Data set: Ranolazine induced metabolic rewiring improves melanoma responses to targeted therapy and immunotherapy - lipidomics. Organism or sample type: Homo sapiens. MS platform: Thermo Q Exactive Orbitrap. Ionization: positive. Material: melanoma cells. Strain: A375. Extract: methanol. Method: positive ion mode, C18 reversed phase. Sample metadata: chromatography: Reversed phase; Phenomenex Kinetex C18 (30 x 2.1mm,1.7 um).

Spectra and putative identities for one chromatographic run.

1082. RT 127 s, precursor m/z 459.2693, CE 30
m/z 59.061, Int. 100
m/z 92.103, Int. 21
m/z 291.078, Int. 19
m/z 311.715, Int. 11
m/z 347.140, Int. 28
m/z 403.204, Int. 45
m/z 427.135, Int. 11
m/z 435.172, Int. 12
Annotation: Unknown.

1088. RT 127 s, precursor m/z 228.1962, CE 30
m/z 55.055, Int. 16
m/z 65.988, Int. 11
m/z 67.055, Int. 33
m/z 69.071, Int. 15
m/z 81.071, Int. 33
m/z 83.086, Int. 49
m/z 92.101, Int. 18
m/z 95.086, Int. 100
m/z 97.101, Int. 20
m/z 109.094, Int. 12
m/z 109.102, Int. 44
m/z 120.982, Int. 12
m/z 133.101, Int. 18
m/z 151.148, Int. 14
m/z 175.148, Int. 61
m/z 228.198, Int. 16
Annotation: Ion formula C13H26NO2+; adduct and structure open.
Assigned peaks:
228.198 C13H26NO2+ precursor
151.148 C11H19+ loss of C2H7NO2
133.101 C10H13+ loss of C3H13NO2
109.102 C8H13+
97.101 C7H13+
95.086 C7H11+
83.086 C6H11+
81.071 C6H9+
69.071 C5H9+
67.055 C5H7+
55.055 C4H7+

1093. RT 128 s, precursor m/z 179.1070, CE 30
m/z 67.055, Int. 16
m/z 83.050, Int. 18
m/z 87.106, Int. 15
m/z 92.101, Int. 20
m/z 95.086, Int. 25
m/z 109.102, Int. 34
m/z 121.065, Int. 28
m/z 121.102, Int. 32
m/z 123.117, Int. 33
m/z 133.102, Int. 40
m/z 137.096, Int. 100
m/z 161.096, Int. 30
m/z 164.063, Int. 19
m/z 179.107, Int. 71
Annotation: Ion formula C11H15O2+; adduct and structure open.
Assigned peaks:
179.107 C11H15O2+ precursor
161.096 C11H13O+ loss of H2O
137.096 C9H13O+ loss of C2H2O
133.102 C10H13+ loss of CH2O2
123.117 C9H15+ loss of C2O2
121.102 C9H13+ loss of C2H2O2
121.065 C8H9O+ loss of C3H6O
109.102 C8H13+ loss of C3H2O2
95.086 C7H11+ loss of C4H4O2
83.050 C5H7O+ loss of C6H8O
67.055 C5H7+

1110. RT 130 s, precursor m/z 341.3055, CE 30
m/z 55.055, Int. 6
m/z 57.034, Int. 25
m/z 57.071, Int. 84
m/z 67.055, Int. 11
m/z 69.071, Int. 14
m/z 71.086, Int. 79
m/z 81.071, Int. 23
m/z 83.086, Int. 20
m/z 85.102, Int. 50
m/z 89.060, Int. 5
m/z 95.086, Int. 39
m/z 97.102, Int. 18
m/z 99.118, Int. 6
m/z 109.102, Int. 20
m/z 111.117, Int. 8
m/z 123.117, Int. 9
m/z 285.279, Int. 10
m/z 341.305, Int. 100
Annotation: Ion formula C21H41O3+; adduct and structure open. Likely class: Glycerolipids.
Assigned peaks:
341.305 C21H41O3+ precursor
123.117 C9H15+
111.117 C8H15+
109.102 C8H13+
99.118 C7H15+
97.102 C7H13+
95.086 C7H11+
85.102 C6H13+
83.086 C6H11+
81.071 C6H9+
71.086 C5H11+
69.071 C5H9+
67.055 C5H7+
57.071 C4H9+
57.034 C3H5O+
55.055 C4H7+

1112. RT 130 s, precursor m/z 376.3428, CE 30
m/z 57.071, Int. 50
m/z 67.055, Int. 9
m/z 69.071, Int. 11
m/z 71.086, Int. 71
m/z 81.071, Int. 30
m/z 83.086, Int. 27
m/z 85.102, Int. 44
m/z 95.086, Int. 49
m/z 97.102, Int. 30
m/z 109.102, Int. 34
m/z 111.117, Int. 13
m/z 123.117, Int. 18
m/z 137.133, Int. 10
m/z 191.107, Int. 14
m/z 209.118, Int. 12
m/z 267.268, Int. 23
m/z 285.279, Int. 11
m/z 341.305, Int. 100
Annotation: C21H42O4, seen as [M+NH4]+: MG 18:0.
Assigned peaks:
137.133 C10H17+
123.117 C9H15+
111.117 C8H15+
109.102 C8H13+
97.102 C7H13+
95.086 C7H11+
85.102 C6H13+
83.086 C6H11+
81.071 C6H9+
71.086 C5H11+

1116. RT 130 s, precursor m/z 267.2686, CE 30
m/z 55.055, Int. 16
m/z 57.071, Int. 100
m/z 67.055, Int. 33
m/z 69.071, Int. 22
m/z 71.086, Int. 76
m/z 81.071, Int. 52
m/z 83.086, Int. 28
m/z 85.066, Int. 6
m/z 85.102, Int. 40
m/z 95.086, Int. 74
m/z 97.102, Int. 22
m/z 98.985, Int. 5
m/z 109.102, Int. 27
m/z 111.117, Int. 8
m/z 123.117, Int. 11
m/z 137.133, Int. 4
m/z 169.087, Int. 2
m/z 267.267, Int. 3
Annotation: Ion formula C18H35O+; adduct and structure open. Likely class: Fatty Acyls.
Assigned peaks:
267.267 C18H35O+ precursor
123.117 C9H15+
111.117 C8H15+
109.102 C8H13+
97.102 C7H13+
95.086 C7H11+
85.102 C6H13+
85.066 C5H9O+
83.086 C6H11+
81.071 C6H9+
71.086 C5H11+
69.071 C5H9+
67.055 C5H7+
57.071 C4H9+
55.055 C4H7+

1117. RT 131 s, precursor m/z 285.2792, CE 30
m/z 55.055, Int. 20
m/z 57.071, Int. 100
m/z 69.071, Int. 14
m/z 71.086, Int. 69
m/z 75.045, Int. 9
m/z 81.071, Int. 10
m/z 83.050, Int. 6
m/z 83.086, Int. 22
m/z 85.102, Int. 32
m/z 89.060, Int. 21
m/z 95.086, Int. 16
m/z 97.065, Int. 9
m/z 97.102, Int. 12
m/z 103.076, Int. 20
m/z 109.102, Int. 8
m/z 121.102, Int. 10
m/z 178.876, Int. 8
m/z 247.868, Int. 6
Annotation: Ion formula C18H37O2+; adduct and structure open. Likely class: Fatty Acyls.
Assigned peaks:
121.102 C9H13+
109.102 C8H13+
103.076 C5H11O2+
97.102 C7H13+
97.065 C6H9O+
95.086 C7H11+
85.102 C6H13+
83.086 C6H11+
83.050 C5H7O+
81.071 C6H9+
75.045 C3H7O2+
71.086 C5H11+
69.071 C5H9+
57.071 C4H9+
55.055 C4H7+

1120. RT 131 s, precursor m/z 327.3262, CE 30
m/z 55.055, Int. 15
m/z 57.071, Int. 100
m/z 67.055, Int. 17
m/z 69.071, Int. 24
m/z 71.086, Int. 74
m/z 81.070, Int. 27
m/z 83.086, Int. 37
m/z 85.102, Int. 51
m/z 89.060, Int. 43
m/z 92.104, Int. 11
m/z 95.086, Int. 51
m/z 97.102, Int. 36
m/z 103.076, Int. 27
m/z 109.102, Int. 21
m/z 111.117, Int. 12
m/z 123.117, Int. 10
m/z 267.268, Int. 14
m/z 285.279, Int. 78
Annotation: Likely formula C21H42O2 ([M+H]+, ion C21H43O2+). Likely class: Fatty Acyls.
Assigned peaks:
123.117 C9H15+
111.117 C8H15+
109.102 C8H13+
103.076 C5H11O2+
97.102 C7H13+
95.086 C7H11+
85.102 C6H13+
83.086 C6H11+
81.070 C6H9+
71.086 C5H11+
69.071 C5H9+
67.055 C5H7+
57.071 C4H9+
55.055 C4H7+

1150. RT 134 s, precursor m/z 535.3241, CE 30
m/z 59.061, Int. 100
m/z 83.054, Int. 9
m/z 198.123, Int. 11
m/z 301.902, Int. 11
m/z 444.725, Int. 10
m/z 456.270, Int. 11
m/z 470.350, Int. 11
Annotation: No annotation.

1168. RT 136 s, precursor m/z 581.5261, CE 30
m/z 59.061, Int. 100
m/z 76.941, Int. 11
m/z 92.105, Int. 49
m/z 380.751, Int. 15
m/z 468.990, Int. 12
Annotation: No confident match or formula.

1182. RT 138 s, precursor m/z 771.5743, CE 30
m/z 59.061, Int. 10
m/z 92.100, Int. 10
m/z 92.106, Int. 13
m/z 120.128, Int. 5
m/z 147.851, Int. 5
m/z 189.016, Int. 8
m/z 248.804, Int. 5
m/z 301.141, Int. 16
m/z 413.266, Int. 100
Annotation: No annotation.

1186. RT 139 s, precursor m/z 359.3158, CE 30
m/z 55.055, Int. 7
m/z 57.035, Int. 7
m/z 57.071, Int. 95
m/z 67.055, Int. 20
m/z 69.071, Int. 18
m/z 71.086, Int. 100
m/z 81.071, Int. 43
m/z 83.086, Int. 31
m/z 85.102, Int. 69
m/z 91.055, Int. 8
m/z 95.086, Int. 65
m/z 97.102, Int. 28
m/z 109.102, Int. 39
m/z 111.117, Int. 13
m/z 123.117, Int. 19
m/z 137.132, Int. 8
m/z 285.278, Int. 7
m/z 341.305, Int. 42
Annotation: C21H42O4, seen as [M+H]+: MG 18:0. The spectrum gives chain length, not branching or attachment site. Class: monoacylglycerol.
Assigned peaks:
137.132 C10H17+
123.117 C9H15+
111.117 C8H15+
109.102 C8H13+
97.102 C7H13+
95.086 C7H11+
85.102 C6H13+
83.086 C6H11+
81.071 C6H9+
71.086 C5H11+
69.071 C5H9+
67.055 C5H7+
57.071 C4H9+
57.035 C3H5O+
55.055 C4H7+

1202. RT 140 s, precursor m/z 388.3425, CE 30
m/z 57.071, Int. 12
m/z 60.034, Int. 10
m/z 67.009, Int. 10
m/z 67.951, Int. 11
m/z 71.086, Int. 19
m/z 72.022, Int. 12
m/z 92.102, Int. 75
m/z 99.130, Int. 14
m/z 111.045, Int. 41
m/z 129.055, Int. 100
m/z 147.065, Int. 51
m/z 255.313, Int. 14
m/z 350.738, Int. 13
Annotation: Ion formula C22H46NO4+; adduct and structure open. Likely class: Fatty Acyls.
Assigned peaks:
147.065 C6H11O4+
129.055 C6H9O3+
111.045 C6H7O2+
71.086 C5H11+
57.071 C4H9+
Chance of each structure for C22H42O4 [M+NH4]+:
Di(2-ethylhexyl) adipate, CCCCC(CC)COC(=O)CCCCC(=O)OCC(CC)CCCC (30%)
Dioctyl adipate, CCCCCCCCOC(=O)CCCCC(=O)OCCCCCCCC (19%)
not listed (51%)

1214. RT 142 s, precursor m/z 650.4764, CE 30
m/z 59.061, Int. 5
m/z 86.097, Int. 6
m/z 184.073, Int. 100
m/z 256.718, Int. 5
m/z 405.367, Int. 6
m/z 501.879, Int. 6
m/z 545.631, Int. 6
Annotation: phosphatidylcholine; PC 26:0; C34H68NO8P; [M+H]+. Only the total of carbons and double bonds is known.
Assigned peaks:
184.073 C5H15NO4P+
86.097 C5H12N+

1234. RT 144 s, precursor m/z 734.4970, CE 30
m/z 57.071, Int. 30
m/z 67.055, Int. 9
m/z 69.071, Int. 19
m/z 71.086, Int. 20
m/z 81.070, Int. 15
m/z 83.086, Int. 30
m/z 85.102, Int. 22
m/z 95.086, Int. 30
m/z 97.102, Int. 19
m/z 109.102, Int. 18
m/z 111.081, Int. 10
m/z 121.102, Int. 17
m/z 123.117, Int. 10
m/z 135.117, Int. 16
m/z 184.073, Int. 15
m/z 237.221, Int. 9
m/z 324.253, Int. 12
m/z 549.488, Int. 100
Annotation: Level 3: PS 32:1 | C38H72NO10P | [M+H]+.
Assigned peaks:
135.117 C10H15+
123.117 C9H15+
121.102 C9H13+
111.081 C7H11O+
109.102 C8H13+
97.102 C7H13+
95.086 C7H11+
85.102 C6H13+
83.086 C6H11+
81.070 C6H9+
71.086 C5H11+
69.071 C5H9+
67.055 C5H7+
57.071 C4H9+

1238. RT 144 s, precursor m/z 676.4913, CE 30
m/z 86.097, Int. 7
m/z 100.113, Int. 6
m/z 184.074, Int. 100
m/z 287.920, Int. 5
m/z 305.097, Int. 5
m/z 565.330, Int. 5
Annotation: Level 3: PC 28:1 | C36H70NO8P | [M+H]+.
Assigned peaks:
184.074 C5H15NO4P+
100.113 C6H14N+
86.097 C5H12N+

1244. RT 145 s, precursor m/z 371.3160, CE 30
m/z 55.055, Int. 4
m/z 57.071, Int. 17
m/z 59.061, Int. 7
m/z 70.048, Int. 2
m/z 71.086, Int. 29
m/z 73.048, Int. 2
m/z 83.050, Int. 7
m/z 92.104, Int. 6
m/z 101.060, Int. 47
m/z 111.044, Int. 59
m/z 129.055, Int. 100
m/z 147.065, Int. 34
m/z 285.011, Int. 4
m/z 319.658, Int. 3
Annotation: Level 2: Di(2-ethylhexyl) adipate | C22H42O4 | [M+H]+ | C(=O)(CCCCC(=O)OCC(CC)CCCC)OCC(CC)CCCC.
Assigned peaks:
147.065 C6H11O4+
129.055 C6H9O3+
111.044 C6H7O2+
101.060 C5H9O2+
83.050 C5H7O+
71.086 C5H11+
57.071 C4H9+ from *CCCC
55.055 C4H7+

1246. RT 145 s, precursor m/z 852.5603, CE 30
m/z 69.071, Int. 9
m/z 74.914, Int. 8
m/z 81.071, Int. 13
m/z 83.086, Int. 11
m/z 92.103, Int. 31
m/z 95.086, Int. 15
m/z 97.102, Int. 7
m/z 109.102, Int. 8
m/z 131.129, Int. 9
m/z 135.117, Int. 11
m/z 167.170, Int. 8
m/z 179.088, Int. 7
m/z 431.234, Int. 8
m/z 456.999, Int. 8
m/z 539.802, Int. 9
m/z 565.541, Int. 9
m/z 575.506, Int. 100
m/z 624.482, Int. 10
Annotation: phosphatidylinositol; PI 34:2; C43H79O13P; [M+NH4]+.
Assigned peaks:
575.506 C37H67O4+
135.117 C10H15+
109.102 C8H13+
97.102 C7H13+
95.086 C7H11+
83.086 C6H11+
81.071 C6H9+
69.071 C5H9+

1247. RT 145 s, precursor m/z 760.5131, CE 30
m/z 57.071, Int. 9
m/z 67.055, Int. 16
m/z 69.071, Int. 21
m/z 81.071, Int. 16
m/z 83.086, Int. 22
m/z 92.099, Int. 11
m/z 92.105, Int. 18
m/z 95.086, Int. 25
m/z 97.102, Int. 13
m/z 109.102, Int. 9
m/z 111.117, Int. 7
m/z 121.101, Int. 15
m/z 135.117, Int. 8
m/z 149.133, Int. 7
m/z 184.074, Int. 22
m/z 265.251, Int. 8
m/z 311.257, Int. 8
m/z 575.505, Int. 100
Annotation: Level 3: PS 34:2 | C40H74NO10P | [M+H]+.
Assigned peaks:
575.505 C37H67O4+
149.133 C11H17+
135.117 C10H15+
121.101 C9H13+
111.117 C8H15+
109.102 C8H13+
97.102 C7H13+
95.086 C7H11+
83.086 C6H11+
81.071 C6H9+
69.071 C5H9+
67.055 C5H7+
57.071 C4H9+

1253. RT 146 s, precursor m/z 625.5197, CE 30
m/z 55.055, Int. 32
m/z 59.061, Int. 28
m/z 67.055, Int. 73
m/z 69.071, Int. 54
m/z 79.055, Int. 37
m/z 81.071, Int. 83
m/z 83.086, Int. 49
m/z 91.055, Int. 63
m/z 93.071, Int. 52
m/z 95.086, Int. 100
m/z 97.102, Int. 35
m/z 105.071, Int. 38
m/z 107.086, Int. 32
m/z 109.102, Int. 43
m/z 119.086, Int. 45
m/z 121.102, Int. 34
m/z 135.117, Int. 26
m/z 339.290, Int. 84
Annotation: Likely formula C41H70O5 ([M+H-H2O]+, ion C41H69O4+). Likely class: Glycerolipids.
Assigned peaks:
339.290 C21H39O3+
135.117 C10H15+
121.102 C9H13+
119.086 C9H11+
109.102 C8H13+
107.086 C8H11+
105.071 C8H9+
97.102 C7H13+
95.086 C7H11+
93.071 C7H9+
91.055 C7H7+
83.086 C6H11+
81.071 C6H9+
79.055 C6H7+
69.071 C5H9+
67.055 C5H7+
55.055 C4H7+

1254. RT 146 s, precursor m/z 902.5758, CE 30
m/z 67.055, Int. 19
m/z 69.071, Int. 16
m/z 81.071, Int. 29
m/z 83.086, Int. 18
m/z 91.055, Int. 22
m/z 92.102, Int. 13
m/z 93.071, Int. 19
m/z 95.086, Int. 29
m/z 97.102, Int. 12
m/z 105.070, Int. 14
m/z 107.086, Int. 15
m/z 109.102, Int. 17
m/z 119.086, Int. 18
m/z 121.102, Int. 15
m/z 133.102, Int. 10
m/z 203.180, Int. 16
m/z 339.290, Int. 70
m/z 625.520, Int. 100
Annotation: phosphatidylinositol; PI 38:5; C47H81O13P; [M+NH4]+.
Assigned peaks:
625.520 C34H74O7P+
203.180 C15H23+
133.102 C10H13+
121.102 C9H13+
119.086 C9H11+
109.102 C8H13+
107.086 C8H11+
105.070 C8H9+
97.102 C7H13+
95.086 C7H11+
93.071 C7H9+
91.055 C7H7+
83.086 C6H11+
81.071 C6H9+
69.071 C5H9+
67.055 C5H7+

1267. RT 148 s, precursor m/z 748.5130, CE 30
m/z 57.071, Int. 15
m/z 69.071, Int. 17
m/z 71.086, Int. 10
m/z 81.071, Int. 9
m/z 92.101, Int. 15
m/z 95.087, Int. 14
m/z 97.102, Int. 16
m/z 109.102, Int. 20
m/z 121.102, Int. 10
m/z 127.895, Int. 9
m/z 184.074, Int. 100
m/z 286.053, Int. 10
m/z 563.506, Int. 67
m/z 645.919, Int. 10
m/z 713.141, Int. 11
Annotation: Level 3: PS 33:1 | C39H74NO10P | [M+H]+. Only the total of carbons and double bonds is known.
Assigned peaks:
563.506 C36H67O4+
121.102 C9H13+
109.102 C8H13+
97.102 C7H13+
95.087 C7H11+
81.071 C6H9+
71.086 C5H11+
69.071 C5H9+
57.071 C4H9+

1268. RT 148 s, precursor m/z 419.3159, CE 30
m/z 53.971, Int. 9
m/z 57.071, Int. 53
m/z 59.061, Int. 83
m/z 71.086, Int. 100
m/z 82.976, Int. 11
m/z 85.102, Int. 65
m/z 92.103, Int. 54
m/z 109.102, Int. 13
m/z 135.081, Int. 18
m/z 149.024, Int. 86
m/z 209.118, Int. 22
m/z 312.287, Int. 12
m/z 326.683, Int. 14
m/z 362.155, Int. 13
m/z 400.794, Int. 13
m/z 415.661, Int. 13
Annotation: Likely formula C26H42O4 ([M+H]+, ion C26H43O4+). Likely class: Benzene and substituted derivatives.
Assigned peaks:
209.118 C12H17O3+
149.024 C8H5O3+
135.081 C9H11O+
109.102 C8H13+
85.102 C6H13+
71.086 C5H11+
57.071 C4H9+
Chance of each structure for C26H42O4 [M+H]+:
Maxacalcitol, C=C1C(=CC=C2CCCC3(C)C2CCC3C(C)OCCC(C)(C)O)CC(O)CC1O (30%)
Diisononyl phthalate, CC(C)CCCCCCOC(=O)c1ccccc1C(=O)OCCCCCCC(C)C (18%)
Bis(3,5,5-trimethylhexyl) phthalate, CC(CCOC(=O)c1ccccc1C(=O)OCCC(C)CC(C)(C)C)CC(C)(C)C (7%)
Octyl decyl phthalate, CCCCCCCCCCOC(=O)c1ccccc1C(=O)OCCCCCCCC (3%)
CC(C)CCCCCCCOC(=O)c1ccccc1C(=O)OCCCCCC(C)C (3%)
not listed (39%)

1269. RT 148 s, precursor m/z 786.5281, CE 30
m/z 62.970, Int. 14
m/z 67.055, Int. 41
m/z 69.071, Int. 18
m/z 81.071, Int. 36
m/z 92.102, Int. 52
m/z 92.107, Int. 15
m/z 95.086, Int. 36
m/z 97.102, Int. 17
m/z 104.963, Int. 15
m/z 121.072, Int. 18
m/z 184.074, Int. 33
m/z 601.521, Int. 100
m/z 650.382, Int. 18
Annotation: PS 36:3, C42H76NO10P, [M+H]+; phosphatidylserine by its class-specific fragments.
Assigned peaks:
601.521 C39H69O4+
97.102 C7H13+
95.086 C7H11+
81.071 C6H9+
69.071 C5H9+
67.055 C5H7+

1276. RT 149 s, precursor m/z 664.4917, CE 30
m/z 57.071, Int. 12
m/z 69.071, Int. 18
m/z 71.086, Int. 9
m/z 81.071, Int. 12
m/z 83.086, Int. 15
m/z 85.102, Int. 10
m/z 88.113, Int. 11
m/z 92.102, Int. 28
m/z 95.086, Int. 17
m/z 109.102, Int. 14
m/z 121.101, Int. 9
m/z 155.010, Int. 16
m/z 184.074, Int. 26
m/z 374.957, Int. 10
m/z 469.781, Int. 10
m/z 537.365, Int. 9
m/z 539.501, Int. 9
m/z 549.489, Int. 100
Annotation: Ion formula C35H71NO8P+; adduct and structure open. Likely class: Glycerophospholipids.
Assigned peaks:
184.074 C5H15NO4P+
155.010 C3H8O5P+
121.101 C9H13+
109.102 C8H13+
95.086 C7H11+
85.102 C6H13+
83.086 C6H11+
81.071 C6H9+
71.086 C5H11+
69.071 C5H9+
57.071 C4H9+

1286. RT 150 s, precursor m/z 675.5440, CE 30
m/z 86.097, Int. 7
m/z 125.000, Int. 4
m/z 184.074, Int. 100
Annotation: [M+H]+ of SM 32:1;O2, C37H75N2O6P (rule-based lipid annotation). Only the total of carbons and double bonds is known.
Assigned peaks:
184.074 C5H15NO4P+
86.097 C5H12N+

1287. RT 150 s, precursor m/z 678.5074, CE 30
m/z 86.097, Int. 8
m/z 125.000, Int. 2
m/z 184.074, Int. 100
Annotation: Likely formula C36H72NO8P ([M+H]+, ion C36H73NO8P+). Likely class: Glycerophospholipids.
Assigned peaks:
184.074 C5H15NO4P+
86.097 C5H12N+

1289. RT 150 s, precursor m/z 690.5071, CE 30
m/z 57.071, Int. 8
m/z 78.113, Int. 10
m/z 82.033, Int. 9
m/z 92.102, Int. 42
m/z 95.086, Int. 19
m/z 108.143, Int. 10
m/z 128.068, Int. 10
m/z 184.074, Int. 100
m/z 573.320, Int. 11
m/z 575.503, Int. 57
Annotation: Fragments are those of a phosphatidylcholine. Mass fits PC 29:1, C37H72NO8P, as [M+H]+.
Assigned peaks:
184.074 C5H15NO4P+
95.086 C7H11+
57.071 C4H9+

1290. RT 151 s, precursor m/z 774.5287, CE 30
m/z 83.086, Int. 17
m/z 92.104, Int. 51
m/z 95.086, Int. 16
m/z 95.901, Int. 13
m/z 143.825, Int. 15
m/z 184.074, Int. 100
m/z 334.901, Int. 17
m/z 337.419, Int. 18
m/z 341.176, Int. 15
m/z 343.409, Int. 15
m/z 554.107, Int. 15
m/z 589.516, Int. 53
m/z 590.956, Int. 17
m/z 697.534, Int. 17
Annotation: Likely formula C41H76NO10P ([M+H]+, ion C41H77NO10P+). Likely class: Glycerophospholipids.
Assigned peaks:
341.176 C21H25O4+
184.074 C5H15NO4P+
95.086 C7H11+
83.086 C6H11+
